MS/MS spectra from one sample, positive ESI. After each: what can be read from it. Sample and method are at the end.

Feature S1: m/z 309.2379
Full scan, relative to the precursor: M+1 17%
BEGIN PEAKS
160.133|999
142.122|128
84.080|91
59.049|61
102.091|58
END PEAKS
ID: Likely formula C14H32N2O5 ([M+H]+, ion C14H33N2O5+). Class: Organonitrogen compounds. Confidence 0.96. RT 394 s. Energy setting: 35.
Peak assignments: m/z 59.049 C3H7O+ | m/z 84.080 C5H10N+ | m/z 102.091 C5H12NO+ | m/z 142.122 C8H16NO+ | m/z 160.133 C8H18NO2+
Structure candidates for C14H32N2O5 [M+H]+, most likely first: CC(O)CN(CC[N+]([O-])(CC(C)O)CC(C)O)CC(C)O (in silico), p=12% | CC(O)CN(CCN(CC(C)O)CC(O)CO)CC(C)O (in silico), p=6% | something else, p=82%

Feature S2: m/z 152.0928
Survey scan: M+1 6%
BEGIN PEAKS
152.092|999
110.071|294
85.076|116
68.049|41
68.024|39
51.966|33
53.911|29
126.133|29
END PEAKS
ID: Likely formula C6H9N5 ([M+H]+, ion C6H10N5+). Confidence 0.88. RT 395 s. Energy setting: 35.
Peak assignments: m/z 68.049 C4H6N+ (loss of C2H4N4) | m/z 85.076 C4H9N2+ (loss of C2HN3) | m/z 110.071 C5H8N3+ (loss of CH2N2) | m/z 152.092 precursor
Structure candidates for C6H9N5 [M+H]+, most likely first: 6-cyclopropyl-1,3,5-triazine-2,4-diamine, Nc1nc(N)nc(C2CC2)n1, p=7% | 6-prop-1-en-2-yl-1,3,5-triazine-2,4-diamine, C=C(C)c1nc(N)nc(N)n1, p=6% | N=c1nc(N)nc2n1CCC2 (in silico), p=3% | something else, p=84%

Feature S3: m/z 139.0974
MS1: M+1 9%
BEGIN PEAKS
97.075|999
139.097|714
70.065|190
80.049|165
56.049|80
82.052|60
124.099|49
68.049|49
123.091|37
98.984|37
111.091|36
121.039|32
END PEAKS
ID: Likely formula C6H10N4 ([M+H]+, ion C6H11N4+). Confidence 0.89. RT 403 s. Energy setting: 35.
Peak assignments: m/z 56.049 C3H6N+ (loss of C3H5N3) | m/z 68.049 C4H6N+ (loss of C2H5N3) | m/z 70.065 C4H8N+ (loss of C2H3N3) | m/z 80.049 C5H6N+ (loss of CH5N3) | m/z 97.075 C5H9N2+ (loss of CH2N2) | m/z 139.097 precursor
Structure candidates for C6H10N4 [M+H]+, most likely first: 3,5-dimethylpyrazole-1-carboximidamide, Cc1cc(C)n(C(=N)N)n1, p=10% | 1,7-dimethyl-3H-1,3,5-triazepin-2-imine, CC1=CN=CNC(=N)N1C, p=4% | something else, p=86%

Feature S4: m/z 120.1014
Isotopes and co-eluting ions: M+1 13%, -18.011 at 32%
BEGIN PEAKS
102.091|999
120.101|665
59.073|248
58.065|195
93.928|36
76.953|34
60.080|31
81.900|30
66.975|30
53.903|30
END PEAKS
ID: Ion formula C5H14NO2+; adduct and structure open. Class: Organonitrogen compounds. Confidence 1.00. RT 406 s. Energy setting: 35.
Peak assignments: m/z 58.065 C3H8N+ (loss of C2H6O2) | m/z 102.091 C5H12NO+ (loss of H2O) | m/z 120.101 precursor
Structure candidates for C5H13NO2 [M+H]+, most likely first: 1-hydroxy-2-(trimethylazaniumyl)ethanolate, C[N+](C)(C)CC([O-])O, p=47% | something else, p=53%

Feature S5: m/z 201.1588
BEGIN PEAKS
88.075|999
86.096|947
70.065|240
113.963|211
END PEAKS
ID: Likely formula C10H20N2O2 ([M+H]+, ion C10H21N2O2+). Class: Carboxylic acids and derivatives. Confidence 0.94. RT 408 s. Energy setting: 35.
Peak assignments: m/z 70.065 C4H8N+ | m/z 86.096 C5H12N+ | m/z 88.075 C4H10NO+

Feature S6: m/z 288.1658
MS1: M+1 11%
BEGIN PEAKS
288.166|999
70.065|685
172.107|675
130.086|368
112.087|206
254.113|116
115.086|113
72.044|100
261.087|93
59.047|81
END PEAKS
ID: Likely formula C11H21N5O4 ([M+H]+, ion C11H22N5O4+). Class: Carboxylic acids and derivatives. Confidence 0.96. RT 417 s. Energy setting: 35.
Peak assignments: m/z 70.065 C4H8N+ | m/z 72.044 C3H6NO+ | m/z 112.087 C5H10N3+ | m/z 115.086 C5H11N2O+ | m/z 130.086 C6H12NO2+ | m/z 172.107 C7H14N3O2+ | m/z 288.166 precursor

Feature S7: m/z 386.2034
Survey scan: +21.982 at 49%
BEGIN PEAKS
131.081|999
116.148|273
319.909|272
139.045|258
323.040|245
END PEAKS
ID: Unassigned. RT 420 s. Energy setting: 35.

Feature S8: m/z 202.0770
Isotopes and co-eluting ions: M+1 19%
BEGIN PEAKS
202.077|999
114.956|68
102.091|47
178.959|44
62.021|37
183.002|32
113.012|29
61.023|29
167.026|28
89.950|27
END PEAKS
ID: Unknown. RT 431 s. Energy setting: 35.

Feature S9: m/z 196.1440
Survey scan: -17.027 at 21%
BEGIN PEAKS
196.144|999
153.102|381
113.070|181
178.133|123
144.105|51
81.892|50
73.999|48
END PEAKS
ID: Likely formula C10H17N3O ([M+H]+, ion C10H18N3O+). Confidence 0.90. RT 433 s. Energy setting: 35.
Peak assignments: m/z 113.070 C5H9N2O+ (loss of C5H9N) | m/z 153.102 C8H13N2O+ (loss of C2H5N) | m/z 178.133 C10H16N3+ (loss of H2O) | m/z 196.144 precursor

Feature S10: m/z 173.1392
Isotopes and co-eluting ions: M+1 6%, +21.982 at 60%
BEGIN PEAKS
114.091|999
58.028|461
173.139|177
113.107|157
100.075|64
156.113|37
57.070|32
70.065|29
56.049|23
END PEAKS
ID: Likely formula C7H16N4O ([M+H]+, ion C7H17N4O+). Class: Carboxylic acids and derivatives. Confidence 0.99. RT 434 s. Energy setting: 35.
Peak assignments: m/z 58.028 C2H4NO+ | m/z 100.075 C5H10NO+ (loss of C2H7N3) | m/z 113.107 C6H13N2+ (loss of CH4N2O) | m/z 114.091 C6H12NO+ (loss of CH5N3) | m/z 173.139 precursor
Structure candidates for C7H16N4O [M+H]+, most likely first: 5-(diaminomethylideneamino)-N-methylpentanamide, CNC(=O)CCCCN=C(N)N, p=43% | something else, p=57%

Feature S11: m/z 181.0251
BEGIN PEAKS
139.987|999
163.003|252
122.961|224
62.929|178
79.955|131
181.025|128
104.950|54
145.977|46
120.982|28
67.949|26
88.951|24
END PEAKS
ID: Unknown. RT 436 s. Energy setting: 35.

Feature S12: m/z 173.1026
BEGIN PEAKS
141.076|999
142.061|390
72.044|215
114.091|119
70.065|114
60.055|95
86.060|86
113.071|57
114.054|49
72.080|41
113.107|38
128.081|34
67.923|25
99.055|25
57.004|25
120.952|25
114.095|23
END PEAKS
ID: Ion formula C6H13N4O2+; adduct and structure open. Confidence 0.99. RT 442 s. Energy setting: 35.
Peak assignments: m/z 70.065 C4H8N+ | m/z 72.044 C3H6NO+ | m/z 72.080 C4H10N+ | m/z 86.060 C4H8NO+ (loss of C2H5N3O) | m/z 113.071 C5H9N2O+ (loss of CH4N2O) | m/z 114.054 C5H8NO2+ (loss of CH5N3) | m/z 141.076 C5H9N4O+ (loss of CH4O) | m/z 142.061 C5H8N3O2+ (loss of CH5N)

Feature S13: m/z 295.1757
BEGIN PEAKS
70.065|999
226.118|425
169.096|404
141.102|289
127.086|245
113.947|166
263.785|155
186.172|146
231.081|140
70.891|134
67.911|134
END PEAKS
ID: Likely formula C14H22N4O3 ([M+H]+, ion C14H23N4O3+). Confidence 0.91. RT 445 s. Energy setting: 35.
Peak assignments: m/z 70.065 C4H8N+ | m/z 127.086 C6H11N2O+ | m/z 141.102 C7H13N2O+ | m/z 169.096 C8H13N2O2+ | m/z 226.118 C10H16N3O3+ (loss of C4H7N)

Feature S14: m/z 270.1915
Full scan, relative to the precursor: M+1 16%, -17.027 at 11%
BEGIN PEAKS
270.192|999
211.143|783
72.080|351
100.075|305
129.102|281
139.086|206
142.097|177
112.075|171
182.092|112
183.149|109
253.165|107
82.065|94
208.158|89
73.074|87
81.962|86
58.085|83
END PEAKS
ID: Likely formula C12H23N5O2 ([M+H]+, ion C12H24N5O2+). Class: Carboxylic acids and derivatives. Confidence 0.85. RT 449 s. Energy setting: 35.
Peak assignments: m/z 72.080 C4H10N+ | m/z 82.065 C5H8N+ | m/z 100.075 C5H10NO+ | m/z 112.075 C6H10NO+ | m/z 129.102 C6H13N2O+ | m/z 139.086 C7H11N2O+ | m/z 142.097 C6H12N3O+ | m/z 182.092 C8H12N3O2+ (loss of C4H12N2) | m/z 183.149 C10H19N2O+ (loss of C2H5N3O) | m/z 211.143 C11H19N2O2+ (loss of CH5N3) | m/z 253.165 C12H21N4O2+ (loss of NH3) | m/z 270.192 precursor

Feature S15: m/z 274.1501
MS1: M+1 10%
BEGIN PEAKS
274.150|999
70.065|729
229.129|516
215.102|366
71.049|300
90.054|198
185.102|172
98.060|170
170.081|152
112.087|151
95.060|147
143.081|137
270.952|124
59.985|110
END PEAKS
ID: Likely formula C10H19N5O4 ([M+H]+, ion C10H20N5O4+). Class: Carboxylic acids and derivatives. Confidence 0.96. RT 452 s. Energy setting: 35.
Peak assignments: m/z 70.065 C4H8N+ | m/z 71.049 C4H7O+ | m/z 90.054 C3H8NO2+ | m/z 95.060 C5H7N2+ | m/z 98.060 C5H8NO+ | m/z 112.087 C5H10N3+ | m/z 143.081 C6H11N2O2+ | m/z 170.081 C8H12NO3+ | m/z 185.102 C7H13N4O2+ (loss of C3H7NO2) | m/z 215.102 C9H15N2O4+ (loss of CH5N3) | m/z 229.129 C9H17N4O3+ (loss of CH3NO) | m/z 274.150 precursor

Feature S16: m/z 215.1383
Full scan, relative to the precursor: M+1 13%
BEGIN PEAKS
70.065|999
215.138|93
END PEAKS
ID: Ion formula C10H19N2O3+; adduct and structure open. Class: Carboxylic acids and derivatives. Confidence 1.00. RT 453 s. Energy setting: 35.
Peak assignments: m/z 70.065 C4H8N+ | m/z 215.138 precursor
Structure candidates for C10H18N2O3 [M+H]+, most likely first: H-Pro-Val-OH, CC(C)C(NC(=O)C1CCCN1)C(=O)O, p=13% | something else, p=87%

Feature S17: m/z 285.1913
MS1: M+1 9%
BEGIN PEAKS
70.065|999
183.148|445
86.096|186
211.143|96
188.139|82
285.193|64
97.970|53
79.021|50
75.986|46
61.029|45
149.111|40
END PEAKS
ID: Level 2: Melanostatin | C13H24N4O3 | [M+H]+ | CC(C)CC(NC(=O)C1CCCN1)C(=O)NCC(N)=O No standard was run, so an isomer is possible. Compound class: Organic acids and derivatives > Carboxylic acids and derivatives. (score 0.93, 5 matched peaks). RT 455 s. Energy setting: 35.
Peak assignments: m/z 70.065 C4H8N+ | m/z 86.096 C5H12N+ | m/z 183.148 C10H19N2O+ | m/z 188.139 C8H18N3O2+ (loss of C5H7NO) | m/z 211.143 C11H19N2O2+ (loss of C2H6N2O) | m/z 285.193 precursor

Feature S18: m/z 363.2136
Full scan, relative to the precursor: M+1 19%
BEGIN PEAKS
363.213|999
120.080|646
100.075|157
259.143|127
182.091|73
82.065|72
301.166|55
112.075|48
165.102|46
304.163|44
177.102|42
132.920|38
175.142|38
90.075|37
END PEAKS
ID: Likely formula C17H26N6O3 ([M+H]+, ion C17H27N6O3+). Confidence 0.95. RT 457 s. Energy setting: 35.
Peak assignments: m/z 82.065 C5H8N+ | m/z 100.075 C5H10NO+ | m/z 112.075 C6H10NO+ | m/z 120.080 C8H10N+ | m/z 165.102 C9H13N2O+ | m/z 177.102 C10H13N2O+ | m/z 182.091 C8H12N3O2+ | m/z 259.143 C15H19N2O2+ | m/z 363.213 precursor
Structure candidates for C17H26N6O3 [M+H]+, most likely first: NC(=O)C(Cc1ccccc1)NC(=O)CNC(=O)CCCCN=C(N)N (in silico), p=20% | something else, p=80%

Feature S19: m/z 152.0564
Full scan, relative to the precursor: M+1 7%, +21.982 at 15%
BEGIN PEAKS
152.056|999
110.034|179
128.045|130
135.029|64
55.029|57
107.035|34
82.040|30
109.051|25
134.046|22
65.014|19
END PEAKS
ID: Ion formula C5H6N5O+; adduct and structure open. Class: Imidazopyrimidines. Confidence 1.00. RT 457 s. Energy setting: 35.
Peak assignments: m/z 55.029 C2H3N2+ (loss of C3H3N3O) | m/z 82.040 C3H4N3+ (loss of C2H2N2O) | m/z 107.035 C4H3N4+ (loss of CH3NO) | m/z 109.051 C4H5N4+ (loss of HNCO) | m/z 110.034 C4H4N3O+ (loss of CH2N2) | m/z 134.046 C5H4N5+ (loss of H2O) | m/z 135.029 C5H3N4O+ (loss of NH3) | m/z 152.056 precursor

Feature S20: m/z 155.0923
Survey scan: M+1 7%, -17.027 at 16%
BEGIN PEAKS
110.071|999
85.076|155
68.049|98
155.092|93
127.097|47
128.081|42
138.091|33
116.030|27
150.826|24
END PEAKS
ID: Ion formula C6H11N4O+; adduct and structure open. Confidence 1.00. RT 459 s. Energy setting: 35.
Peak assignments: m/z 68.049 C4H6N+ (loss of C2H5N3O) | m/z 85.076 C4H9N2+ (loss of C2H2N2O) | m/z 110.071 C5H8N3+ (loss of CH3NO) | m/z 127.097 C5H11N4+ (loss of CO) | m/z 128.081 C5H10N3O+ (loss of HCN) | m/z 155.092 precursor

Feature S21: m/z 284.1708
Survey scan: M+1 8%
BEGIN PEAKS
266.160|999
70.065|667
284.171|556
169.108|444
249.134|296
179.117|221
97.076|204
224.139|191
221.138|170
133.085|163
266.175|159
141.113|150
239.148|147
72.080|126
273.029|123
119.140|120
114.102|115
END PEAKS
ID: Likely formula C12H21N5O3 ([M+H]+, ion C12H22N5O3+). Class: Carboxylic acids and derivatives. Confidence 0.75. RT 461 s. Energy setting: 35.
Peak assignments: m/z 70.065 C4H8N+ | m/z 72.080 C4H10N+ | m/z 97.076 C5H9N2+ | m/z 114.102 C5H12N3+ | m/z 141.113 C6H13N4+ | m/z 169.108 C7H13N4O+ | m/z 179.117 C10H15N2O+ | m/z 224.139 C11H18N3O2+ (loss of CH4N2O) | m/z 239.148 C11H19N4O2+ (loss of CH3NO) | m/z 249.134 C12H17N4O2+ (loss of H2O + NH3) | m/z 266.160 C12H20N5O2+ (loss of H2O) | m/z 284.171 precursor
Structure candidates for C12H21N5O3 [M+H]+, most likely first: NC(N)=NCCCC(C=O)NC(=O)C1CCCN1C=O, p=18% | something else, p=82%

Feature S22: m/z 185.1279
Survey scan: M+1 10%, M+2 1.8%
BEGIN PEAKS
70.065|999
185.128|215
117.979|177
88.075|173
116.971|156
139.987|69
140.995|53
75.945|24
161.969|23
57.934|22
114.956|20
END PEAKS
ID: Likely formula C9H16N2O2 ([M+H]+, ion C9H17N2O2+). Class: Carboxylic acids and derivatives. Confidence 0.95. RT 462 s. Energy setting: 35.
Peak assignments: m/z 70.065 C4H8N+ | m/z 88.075 C4H10NO+ (loss of C5H7NO) | m/z 185.128 precursor
Structure candidates for C9H16N2O2 [M+H]+, most likely first: morpholin-4-yl(pyrrolidin-2-yl)methanone, O=C(C1CCCN1)N1CCOCC1, p=28% | something else, p=72%

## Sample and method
Species: Homo sapiens
MS platform: Obitrap ID-X Tribrid
Decomposition stage: Skeletonised
Clinical group: deceased body donor
Time: 834 days post-mortem
Method: HILIC, positive ESI, metabolomics
Material: tibial bone
Project: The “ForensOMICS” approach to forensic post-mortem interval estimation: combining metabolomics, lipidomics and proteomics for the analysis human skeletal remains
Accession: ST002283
